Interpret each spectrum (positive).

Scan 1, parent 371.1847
81.071 (6%) <C6H9+>
93.070 (4%) <C7H9+>
95.086 (7%) <C7H11+>
105.070 (3%)
107.086 (5%) <C8H11+>
109.102 (4%) <C8H13+>
119.086 (4%)
121.102 (5%) <C9H13+>
123.117 (4%)
131.086 (3%)
133.102 (4%)
145.102 (5%) <C11H13+>
147.117 (4%)
157.102 (4%)
159.117 (5%) <C12H15+>
173.133 (3%)
197.133 (3%)
211.149 (3%)
335.236 (6%)
353.173 (100%) <C20H26NaO4+ (loss of H2O)>
353.245 (28%)
371.185 (50%) <C20H28NaO5+ (precursor)>
C20H28NaO5+; most likely C20H28O5 as [M+Na]+. No structure assigned. Confidence 0.92. Retention 345 s.

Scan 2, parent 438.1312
126.055 (3%)
206.084 (4%)
235.087 (2%)
247.087 (3%)
263.082 (100%) <C16H11N2O2+ (loss of C6H9NO5)>
281.092 (48%) <C16H13N2O3+ (loss of C6H7NO4)>
291.077 (6%) <C17H11N2O3+ (loss of C5H9NO4)>
309.087 (70%) <C17H13N2O4+ (loss of C5H7NO3)>
367.227 (3%)
385.238 (4%)
392.124 (3%)
420.120 (10%) <C22H18N3O6+ (loss of H2O)>
438.130 (40%) <C22H20N3O7+ (precursor)>
C22H20N3O7+; most likely C22H19N3O7 as [M+H]+. No structure assigned. Class: Carboxylic acids and derivatives. Confidence 0.94. Retention 349 s.
Possible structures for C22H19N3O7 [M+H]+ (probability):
O=C(O)CCC(NC(=O)c1cc2c([nH]c3ccccc32)c(-c2ccc(CO)o2)n1)C(=O)O (in silico) (0.21)
other (0.79)

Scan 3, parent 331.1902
81.071 (19%) <C6H9+>
83.086 (8%) <C6H11+>
93.071 (9%) <C7H9+>
95.086 (14%) <C7H11+>
107.086 (9%) <C8H11+>
109.102 (11%) <C8H13+>
119.086 (7%) <C9H11+>
121.102 (11%) <C9H13+>
123.117 (9%) <C9H15+>
133.102 (8%) <C10H13+ (loss of C10H14O4)>
135.117 (9%) <C10H15+ (loss of C10H12O4)>
159.117 (8%) <C12H15+ (loss of C8H12O4)>
173.096 (7%) <C12H13O+ (loss of C8H14O3)>
209.133 (13%) <C16H17+ (loss of C4H10O4)>
211.112 (43%) <C15H15O+ (loss of C5H12O3)>
249.164 (10%) <C19H21+ (loss of CH6O4)>
267.175 (100%) <C19H23O+ (loss of CH2O2 + H2O)>
277.217 (20%)
285.185 (44%) <C19H25O2+ (loss of CH2O2)>
295.228 (9%)
313.181 (14%) <C20H25O3+ (loss of H2O)>
331.191 (27%) <C20H27O4+ (precursor)>
Composition C20H27O4+; not identified further. Confidence 1.00. Retention 350 s.

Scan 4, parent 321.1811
86.097 (49%) <C5H12N+>
120.081 (100%) <C8H10N+>
132.102 (39%) <C6H14NO2+ (loss of C11H11NO2)>
162.092 (66%) <C10H12NO+ (loss of C7H13NO3)>
190.087 (12%) <C11H12NO2+ (loss of C6H13NO2)>
C17H25N2O4+; most likely C17H24N2O4 as [M+H]+. No structure assigned. Confidence 0.98. Retention 350 s.
Possible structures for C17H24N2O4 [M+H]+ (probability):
CC(=O)NC(Cc1ccccc1)C(=O)NC(CC(C)C)C(=O)O (0.45)
CC(=O)NC(CC(C)C)C(=O)NC(Cc1ccccc1)C(=O)O (0.09)
other (0.46)

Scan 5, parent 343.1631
81.071 (10%) <C6H9+>
87.027 (5%)
93.071 (4%) <C7H9+>
95.086 (7%) <C7H11+>
107.086 (4%) <C8H11+>
109.102 (5%) <C8H13+>
119.086 (4%) <C9H11+>
121.102 (4%) <C9H13+>
147.081 (7%) <C10H11O+ (loss of C7H13N2NaO3)>
149.096 (4%) <C10H13O+ (loss of C7H11N2NaO3)>
154.084 (8%) <C6H13NNaO2+ (loss of C11H11NO2)>
163.112 (4%) <C11H15O+ (loss of C6H9N2NaO3)>
165.091 (5%) <C10H13O2+ (loss of C7H11N2NaO2)>
171.120 (6%)
193.086 (6%) <C11H13O3+ (loss of C6H11N2NaO)>
230.079 (75%) <C11H13NNaO3+ (loss of C6H11NO)>
261.185 (10%)
271.169 (6%)
279.196 (5%)
289.180 (14%)
307.191 (9%)
343.163 (100%) <C17H24N2NaO4+ (precursor)>
C17H24N2NaO4+; most likely C17H24N2O4 as [M+Na]+. No structure assigned. Class: Carboxylic acids and derivatives. Confidence 0.99. Retention 350 s.

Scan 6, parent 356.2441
81.071 (6%) <C6H9+>
93.071 (6%) <C7H9+>
95.086 (21%) <C7H11+>
109.102 (6%) <C8H13+>
121.101 (5%) <C9H13+>
130.123 (38%) <C7H16NO+>
149.096 (6%) <C10H13O+>
166.123 (11%) <C10H16NO+ (loss of C9H18O4)>
180.139 (5%) <C11H18NO+ (loss of C8H16O4)>
182.118 (11%) <C10H16NO2+ (loss of C9H18O3)>
184.133 (29%) <C10H18NO2+ (loss of C9H16O3)>
200.129 (7%) <C10H18NO3+ (loss of C9H16O2)>
202.144 (11%) <C10H20NO3+ (loss of C9H14O2)>
222.149 (5%) <C13H20NO2+ (loss of C6H14O3)>
254.139 (9%) <C13H20NO4+ (loss of C6H14O)>
278.212 (21%) <C17H28NO2+ (loss of C2H6O3)>
296.222 (100%) <C17H30NO3+ (loss of C2H4O2)>
314.233 (12%) <C17H32NO4+ (loss of C2H2O)>
320.223 (25%) <C19H30NO3+ (loss of 2 H2O)>
338.198 (8%)
338.233 (100%) <C19H32NO4+ (loss of H2O)>
356.244 (64%) <C19H34NO5+ (precursor)>
Composition C19H34NO5+; not identified further. Confidence 0.99. Retention 352 s.

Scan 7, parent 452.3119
83.061 (4%) <C4H7N2+>
93.045 (2%) <C5H5N2+>
95.061 (6%) <C5H7N2+>
110.072 (47%) <C5H8N3+>
111.056 (1%)
112.087 (5%)
156.077 (20%) <C6H10N3O2+>
398.306 (1%)
406.307 (20%) <C23H40N3O3+ (loss of CH2O2)>
407.290 (1%)
408.322 (3%)
416.318 (2%)
452.313 (100%) <C24H42N3O5+ (precursor)>
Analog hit: FA 14:1 amide of histidine | [M+H]+ | delta +88.0524 | +C4H8O2. 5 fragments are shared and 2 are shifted. So [M+H]+ of C24H41N3O5. The link is tentative. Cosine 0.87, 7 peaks. Retention 353 s.

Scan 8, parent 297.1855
81.071 (3%)
111.045 (7%) <C6H7O2+ (loss of C14H18)>
113.060 (4%) <C6H9O2+ (loss of C14H16)>
125.060 (3%)
131.086 (4%)
133.101 (3%)
143.086 (4%) <C11H11+ (loss of C9H14O2)>
147.117 (6%) <C11H15+ (loss of C9H10O2)>
159.117 (3%)
167.086 (8%) <C13H11+ (loss of C7H14O2)>
169.101 (4%)
173.133 (16%) <C13H17+ (loss of C7H8O2)>
181.101 (7%) <C14H13+ (loss of C6H12O2)>
187.149 (6%) <C14H19+ (loss of C6H6O2)>
195.117 (3%)
197.133 (5%) <C15H17+ (loss of C5H8O2)>
207.117 (3%)
209.133 (100%) <C16H17+ (loss of C4H8O2)>
237.128 (8%) <C17H17O+ (loss of C3H8O)>
251.180 (79%) <C19H23+ (loss of CH2O2)>
279.177 (4%)
297.186 (57%) <C20H25O2+ (precursor)>
C20H25O2+; most likely C20H24O2 as [M+H]+. No structure assigned. Confidence 0.94. Retention 355 s.
Possible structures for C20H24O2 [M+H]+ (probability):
CC(C)c1ccc2c(c1)CCC1C3=C(CCC21C)C(=O)OC3 (0.44)
other (0.56)

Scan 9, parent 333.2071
81.071 (7%) <C6H9+>
93.071 (3%)
95.086 (9%) <C7H11+>
99.081 (4%) <C6H11O+>
107.086 (4%)
109.102 (4%)
121.102 (4%)
133.101 (4%)
145.102 (3%)
147.117 (3%)
159.117 (5%) <C12H15+ (loss of C8H14O4)>
185.133 (4%) <C14H17+ (loss of C6H12O4)>
205.123 (6%) <C13H17O2+ (loss of C7H12O2)>
231.138 (6%) <C15H19O2+ (loss of C5H10O2)>
241.195 (27%) <C18H25+ (loss of C2H4O4)>
251.179 (5%) <C19H23+ (loss of CH6O4)>
259.087 (18%)
269.190 (27%) <C19H25O+ (loss of CH2O2 + H2O)>
287.201 (100%) <C19H27O2+ (loss of CH2O2)>
297.185 (3%)
315.196 (8%) <C20H27O3+ (loss of H2O)>
333.206 (26%) <C20H29O4+ (precursor)>
C20H29O4+; most likely C20H28O4 as [M+H]+. No structure assigned. Confidence 0.90. Retention 356 s.
Possible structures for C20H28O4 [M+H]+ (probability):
pinusolidic acid, C=C1CCC2C(C)(C(=O)O)CCCC2(C)C1CCC1=CCOC1=O (0.11)
other (0.89)

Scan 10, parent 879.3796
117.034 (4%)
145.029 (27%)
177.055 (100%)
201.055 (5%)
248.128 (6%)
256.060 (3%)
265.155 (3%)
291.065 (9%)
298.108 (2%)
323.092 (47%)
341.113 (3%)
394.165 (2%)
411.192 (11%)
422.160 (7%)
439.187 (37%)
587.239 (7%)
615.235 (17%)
Unknown. Retention 361 s.

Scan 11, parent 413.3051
81.071 (19%)
93.071 (15%)
95.086 (80%)
107.086 (14%) <C8H11+>
121.102 (14%) <C9H13+>
133.101 (13%) <C10H13+>
141.091 (49%) <C8H13O2+>
145.101 (19%) <C11H13+>
147.117 (19%) <C11H15+>
157.101 (14%) <C12H13+>
159.117 (23%) <C12H15+>
161.133 (13%) <C12H17+>
185.133 (13%) <C14H17+>
211.148 (34%) <C16H19+>
221.154 (14%)
252.187 (14%) <C19H24+•>
253.195 (50%) <C19H25+ (loss of C8H16O3)>
255.211 (20%) <C19H27+ (loss of C8H14O3)>
271.206 (23%) <C19H27O+ (loss of C8H14O2)>
377.284 (16%) <C27H37O+ (loss of 2 H2O)>
395.295 (100%) <C27H39O2+ (loss of H2O)>
413.300 (57%)
Level 3: related to the [M+H-2H2O]+ ion of Anhydroscymnol, CC(CCC1OCC1CO)C1CCC2C3C(O)CC4CC(O)CCC4(C)C3CC(O)C12C, with -H2 (-2.0157 Da). 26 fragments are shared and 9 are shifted. Ion formula C27H41O3+. Treat the relationship as a lead only. Retention 362 s.

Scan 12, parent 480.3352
81.071 (11%) <C6H9+>
90.056 (100%) <C3H8NO2+>
95.086 (8%) <C7H11+>
107.086 (9%) <C8H11+>
121.102 (13%) <C9H13+>
133.101 (15%) <C10H13+>
147.117 (12%) <C11H15+>
151.112 (10%)
159.117 (18%) <C12H15+>
161.133 (17%) <C12H17+>
167.106 (9%)
172.097 (12%) <C8H14NO3+ from *C(C)CCC(=O)NC(C)C(=O)O>
173.133 (9%) <C13H17+>
199.148 (12%) <C15H19+>
209.133 (12%) <C16H17+>
213.165 (9%) <C16H21+>
273.133 (16%)
319.242 (32%) <C24H31+ (loss of C3H15NO6)>
337.253 (59%) <C24H33O+ (loss of C3H13NO5)>
355.263 (14%) <C24H35O2+ (loss of C3H11NO4)>
426.301 (52%) <C27H40NO3+ (loss of 3 H2O)>
444.312 (42%) <C27H42NO4+ (loss of 2 H2O)>
Putatively Ala-aMCA (C27H45NO6, [M+H]+): CC(NC(=O)CCC(C)C1CCC2C3C(O)C(O)C4CC(O)CCC4(C)C3CCC12C)C(=O)O. Retention 364 s.

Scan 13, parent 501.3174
84.081 (100%) <C5H10N+>
95.086 (3%)
109.102 (7%) <C8H13+>
117.055 (11%) <C5H9O3+>
129.102 (3%)
130.087 (3%)
139.112 (19%) <C9H15O+>
151.112 (8%) <C10H15O+>
155.107 (5%) <C9H15O2+>
164.107 (7%) <C10H14NO+>
169.097 (14%) <C8H13N2O2+>
173.118 (11%) <C9H17O3+>
192.102 (7%) <C11H14NO2+>
215.103 (9%) <C9H15N2O4+>
293.211 (13%) <C18H29O3+>
301.212 (3%)
323.198 (3%)
421.306 (3%)
437.302 (6%) <C24H41N2O5+ (loss of CH2O2 + H2O)>
455.313 (26%) <C24H43N2O6+ (loss of CH2O2)>
483.309 (7%) <C25H43N2O7+ (loss of H2O)>
501.319 (59%) <C25H45N2O8+ (precursor)>
Formula C25H44N2O8 ([M+H]+), rings plus double bonds: 5. No structure assigned. Retention 368 s.

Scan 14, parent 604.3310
86.097 (100%) <C5H12N+>
116.071 (30%) <C5H10NO2+>
120.081 (23%) <C8H10N+>
147.044 (3%)
189.102 (3%)
199.181 (8%) <C11H23N2O+>
217.098 (5%) <C12H13N2O2+>
218.081 (3%)
227.176 (3%)
229.122 (2%)
229.155 (20%) <C11H21N2O3+>
233.165 (2%)
235.108 (89%) <C12H15N2O3+>
263.103 (89%) <C13H15N2O4+>
330.181 (4%)
331.165 (21%) <C18H23N2O4+>
348.192 (9%) <C18H26N3O4+>
376.187 (64%) <C19H26N3O5+>
461.276 (14%) <C24H37N4O5+ (loss of C6H9NO3)>
489.271 (12%) <C25H37N4O6+ (loss of C5H9NO2)>
C30H46N5O8+; most likely C30H45N5O8 as [M+H]+. No structure assigned. Confidence 0.97. Retention 368 s.

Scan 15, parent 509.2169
316.239 (8%)
411.251 (100%) <C24H36NaO4+ (loss of H2O4S)>
429.262 (61%) <C24H38NaO5+ (loss of SO3)>
C24H38NaO8S+; most likely C24H38O8S as [M+Na]+. No structure assigned. Confidence 0.93. Retention 370 s.
Possible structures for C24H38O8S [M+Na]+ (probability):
CC(CCC(=O)O)C1CCC2C3C(OS(=O)(=O)O)CC4CC(=O)CCC4(C)C3CC(O)C12C (0.06)
CC(CCC(=O)O)C1CCC2C3C(O)C=C4CC(OS(=O)(=O)O)CCC4(C)C3CC(O)C12C (in silico) (0.04)
other (0.90)

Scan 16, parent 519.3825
81.071 (2%) <C6H9+>
84.081 (19%) <C5H10N+>
86.097 (2%) <C5H12N+>
95.086 (3%) <C7H11+>
107.086 (2%) <C8H11+>
109.102 (2%) <C8H13+>
121.102 (2%) <C9H13+>
129.102 (14%) <C6H13N2O+>
130.087 (10%) <C6H12NO2+>
133.101 (2%) <C10H13+>
145.101 (9%) <C11H13+>
147.113 (9%) <C6H15N2O2+>
149.133 (3%) <C11H17+>
159.117 (3%) <C12H15+>
199.149 (2%) <C15H19+>
201.164 (2%) <C15H21+>
309.258 (12%) <C23H33+>
337.253 (3%)
355.264 (3%) <C24H35O2+ (loss of C6H16N2O3)>
390.300 (2%) <C24H40NO3+ (loss of C6H11NO2)>
501.380 (4%)
519.383 (100%) <C30H51N2O5+ (precursor)>
Composition C30H51N2O5+; not identified further. Confidence 1.00. Retention 370 s.

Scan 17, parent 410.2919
95.086 (5%) <C7H11+>
169.101 (4%) <C13H13+>
171.117 (6%) <C13H15+>
195.117 (8%) <C15H15+>
213.128 (11%) <C15H17O+ (loss of C8H23NO4)>
221.133 (5%) <C17H17+ (loss of C6H23NO5)>
229.123 (4%)
231.138 (12%)
239.143 (14%)
257.154 (41%)
271.169 (7%)
275.201 (4%) <C18H27O2+ (loss of C5H13NO3)>
277.194 (9%)
283.169 (8%)
293.209 (8%)
297.185 (4%) <C20H25O2+ (loss of C3H15NO3)>
303.211 (10%)
321.222 (73%) <C23H29O+ (loss of H11NO4)>
339.232 (100%) <C23H31O2+ (loss of H9NO3)>
357.243 (55%) <C23H33O3+ (loss of 2 H2O + NH3)>
375.185 (4%)
375.253 (23%) <C23H35O4+ (loss of H2O + NH3)>
C23H40NO5+; most likely C23H36O5 as [M+NH4]+. No structure assigned. Class: Steroids and steroid derivatives. Confidence 0.97. Retention 371 s.
Possible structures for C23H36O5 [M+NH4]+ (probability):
CC(CC(=O)O)C1CCC2C3C(=O)CC4CC(O)CCC4(C)C3CC(O)C12C (0.48)
CC12CCC(O)CC1CC(=O)C1C2CC(O)C2(C)C(CCCC(=O)O)CCC12 (0.05)
CC(CCC(=O)O)C1CCC2C3C(O)CC4CC(O)CCC4(C)C3CC3OC312 (0.04)
other (0.43)

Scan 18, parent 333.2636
81.071 (90%) <C6H9+>
83.086 (17%) <C6H11+>
93.071 (21%) <C7H9+>
95.086 (100%) <C7H11+>
97.102 (14%) <C7H13+>
105.070 (14%) <C8H9+>
107.086 (21%) <C8H11+>
109.102 (65%) <C8H13+>
119.086 (15%) <C9H11+>
121.102 (30%) <C9H13+>
123.117 (37%) <C9H15+>
133.101 (20%) <C10H13+>
135.117 (26%) <C10H15+ (loss of C8H22O5)>
137.133 (19%) <C10H17+ (loss of C8H20O5)>
147.117 (21%) <C11H15+ (loss of C7H22O5)>
161.133 (23%) <C12H17+ (loss of C6H20O5)>
243.211 (18%) <C18H27+ (loss of H10O5)>
261.222 (37%) <C18H29O+ (loss of H8O4)>
269.190 (18%)
279.232 (96%) <C18H31O2+ (loss of 3 H2O)>
287.201 (20%)
315.196 (31%)
C18H37O5+; most likely C18H36O5 as [M+H]+. No structure assigned. Confidence 0.99. Retention 372 s.

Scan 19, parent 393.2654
93.071 (6%) <C7H9+>
95.086 (9%) <C7H11+>
135.081 (7%) <C9H11O+>
139.112 (6%) <C9H15O+>
171.117 (6%) <C13H15+>
173.117 (6%) <C9H17O3+>
213.128 (9%) <C15H17O+ (loss of C8H20O4)>
213.164 (7%) <C16H21+ (loss of C7H16O5)>
231.138 (10%) <C15H19O2+ (loss of C8H18O3)>
239.143 (8%)
257.154 (6%)
263.180 (6%) <C20H23+ (loss of C3H14O5)>
279.211 (9%) <C21H27+ (loss of C2H10O5)>
281.190 (21%) <C20H25O+ (loss of C3H12O4)>
297.221 (6%) <C21H29O+ (loss of C2H8O4)>
299.202 (7%) <C20H27O2+ (loss of C3H10O3)>
303.211 (9%) <C23H27+ (loss of H10O5)>
311.237 (9%) <C22H31O+ (loss of CH6O4)>
321.222 (37%) <C23H29O+ (loss of H8O4)>
339.232 (64%) <C23H31O2+ (loss of 3 H2O)>
357.242 (28%) <C23H33O3+ (loss of 2 H2O)>
375.254 (100%) <C23H35O4+ (loss of H2O)>
C23H37O5+; most likely C23H36O5 as [M+H]+. No structure assigned. Confidence 0.93. Retention 373 s.
Possible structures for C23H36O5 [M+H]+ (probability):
CC(CC(=O)O)C1CCC2C3C(=O)CC4CC(O)CCC4(C)C3CC(O)C12C (0.17)
20,22-dihydrodigoxigenin, CC12CCC(O)CC1CCC1C2CC(O)C2(C)C(C3COC(=O)C3)CCC12O (0.12)
other (0.71)

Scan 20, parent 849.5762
104.108 (10%)
107.086 (2%)
145.102 (2%)
155.072 (3%)
159.117 (4%) <C12H15+>
171.118 (3%)
173.134 (3%)
213.164 (4%) <C16H21+>
227.181 (2%)
261.150 (4%) <C16H21O3+>
307.244 (2%)
325.254 (3%)
335.238 (3%)
353.247 (10%) <C24H33O2+>
369.226 (5%)
371.259 (100%) <C24H35O3+>
372.264 (2%)
389.269 (32%) <C24H37O4+>
425.214 (4%)
427.267 (11%)
502.192 (3%)
503.194 (5%)
Composition C48H81O12+; not identified further. Confidence 0.96. Retention 374 s.

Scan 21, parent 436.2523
83.086 (10%) <C6H11+>
90.056 (13%)
93.071 (10%) <C7H9+>
97.102 (38%) <C7H13+>
107.086 (20%) <C8H11+>
121.102 (24%) <C9H13+>
125.096 (67%) <C8H13O+>
131.086 (11%) <C10H11+>
135.081 (10%) <C9H11O+>
139.112 (10%) <C9H15O+>
149.096 (25%) <C10H13O+>
167.107 (27%) <C10H15O2+>
171.102 (21%) <C9H15O3+>
177.091 (18%) <C11H13O2+>
185.118 (80%) <C10H17O3+>
189.112 (100%) <C9H17O4+>
195.102 (20%) <C11H15O3+>
213.112 (41%) <C11H17O4+>
311.139 (17%)
355.212 (26%) <C19H31O6+ (loss of CH7NO3)>
383.204 (14%)
401.217 (58%) <C20H33O8+ (loss of H2O + NH3)>
C20H38NO9+; most likely C20H34O9 as [M+NH4]+. No structure assigned. Confidence 0.96. Retention 374 s.

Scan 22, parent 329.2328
81.071 (14%) <C6H9+>
93.070 (7%) <C7H9+>
95.086 (12%) <C7H11+>
107.086 (7%) <C8H11+>
109.102 (10%) <C8H13+>
121.102 (13%) <C9H13+>
131.086 (5%) <C10H11+ (loss of C8H22O5)>
133.101 (8%) <C10H13+ (loss of C8H20O5)>
135.117 (6%) <C10H15+ (loss of C8H18O5)>
145.101 (5%) <C11H13+ (loss of C7H20O5)>
147.117 (7%) <C11H15+ (loss of C7H18O5)>
149.096 (5%) <C10H13O+ (loss of C8H20O4)>
153.091 (9%) <C9H13O2+ (loss of C9H20O3)>
167.107 (9%) <C10H15O2+ (loss of C8H18O3)>
229.195 (5%) <C17H25+ (loss of CH8O5)>
239.180 (5%) <C18H23+ (loss of H10O5)>
247.206 (6%) <C17H27O+ (loss of CH6O4)>
257.190 (9%) <C18H25O+ (loss of H8O4)>
265.216 (9%) <C17H29O2+ (loss of CH2O2 + H2O)>
275.201 (51%) <C18H27O2+ (loss of 3 H2O)>
293.211 (100%) <C18H29O3+ (loss of 2 H2O)>
311.222 (11%) <C18H31O4+ (loss of H2O)>
Composition C18H33O5+; not identified further. Class: Fatty Acyls. Confidence 1.00. Retention 375 s.

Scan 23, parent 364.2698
81.071 (8%) <C6H9+>
93.070 (4%)
95.086 (7%) <C7H11+>
107.086 (5%) <C8H11+>
109.102 (7%) <C8H13+>
121.101 (8%) <C9H13+>
131.086 (4%) <C10H11+>
133.101 (6%) <C10H13+>
145.101 (5%) <C11H13+>
147.117 (5%) <C11H15+>
149.096 (4%)
153.091 (7%) <C9H13O2+>
159.117 (4%) <C12H15+>
167.107 (6%) <C10H15O2+ (loss of C8H23NO4)>
229.195 (4%)
239.180 (5%)
247.206 (5%) <C17H27O+ (loss of CH11NO5)>
257.190 (10%)
265.216 (8%) <C17H29O2+ (loss of CH9NO4)>
275.201 (60%) <C18H27O2+ (loss of H11NO4)>
293.211 (100%) <C18H29O3+ (loss of H9NO3)>
311.222 (28%) <C18H31O4+ (loss of 2 H2O + NH3)>
C18H38NO6+; most likely C18H34O6 as [M+NH4]+. No structure assigned. Confidence 0.99. Retention 375 s.
Possible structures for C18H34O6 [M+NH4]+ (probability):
Phloionic acid, O=C(O)CCCCCCCC(O)C(O)CCCCCCCC(=O)O (0.30)
other (0.70)

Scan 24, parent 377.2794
79.055 (3%) <C6H7+>
81.071 (3%) <C6H9+>
84.081 (7%) <C5H10N+>
86.097 (4%) <C5H12N+>
93.070 (4%) <C7H9+>
107.086 (3%) <C8H11+>
109.102 (3%) <C8H13+>
121.102 (4%) <C9H13+>
130.087 (3%) <C6H12NO2+>
147.081 (3%) <C10H11O+>
206.191 (20%) <C14H24N+ (loss of C8H13NO3)>
225.164 (3%)
243.175 (4%) <C17H23O+ (loss of C5H14N2O2)>
253.159 (3%)
271.169 (4%)
290.248 (4%) <C19H32NO+ (loss of C3H5NO2)>
333.290 (7%) <C21H37N2O+ (loss of CO2)>
335.269 (5%) <C20H35N2O2+ (loss of C2H2O)>
341.248 (3%)
342.243 (11%) <C22H32NO2+ (loss of H2O + NH3)>
359.269 (28%) <C22H35N2O2+ (loss of H2O)>
377.280 (100%) <C22H37N2O3+ (precursor)>
C22H37N2O3+; most likely C22H36N2O3 as [M+H]+. No structure assigned. Confidence 0.71. Retention 375 s.

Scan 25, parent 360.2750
81.071 (9%) <C6H9+>
95.086 (10%) <C7H11+>
99.081 (34%) <C6H11O+>
107.086 (8%) <C8H11+>
109.102 (31%) <C8H13+>
125.096 (13%) <C8H13O+>
139.112 (30%) <C9H15O+>
142.123 (69%) <C8H16NO+>
155.107 (63%) <C9H15O2+>
160.133 (57%) <C8H18NO2+>
173.117 (100%) <C9H17O3+ (loss of C10H21NO2)>
187.133 (99%) <C10H19O3+ (loss of C9H19NO2)>
193.123 (18%) <C12H17O2+ (loss of C7H21NO3)>
196.134 (37%) <C11H18NO2+ (loss of C8H20O3)>
225.149 (42%)
228.160 (33%) <C12H22NO3+ (loss of C7H16O2)>
246.170 (29%) <C12H24NO4+ (loss of C7H14O)>
289.180 (14%)
293.211 (11%) <C18H29O3+ (loss of CH9NO2)>
324.256 (9%) <C19H34NO3+ (loss of 2 H2O)>
342.261 (18%)
360.275 (96%) <C19H38NO5+ (precursor)>
C19H38NO5+; most likely C19H37NO5 as [M+H]+. No structure assigned. Confidence 0.88. Retention 376 s.

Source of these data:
Sample origin: Mus musculus
Instrument: Q Exactive
Preparation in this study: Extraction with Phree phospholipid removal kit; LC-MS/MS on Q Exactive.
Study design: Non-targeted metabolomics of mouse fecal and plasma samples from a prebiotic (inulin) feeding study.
Treatment: inulin prebiotic
Material: feces
Extract: Phree phospholipid removal kit
Project: Plasma and Fecal Samples
Accession: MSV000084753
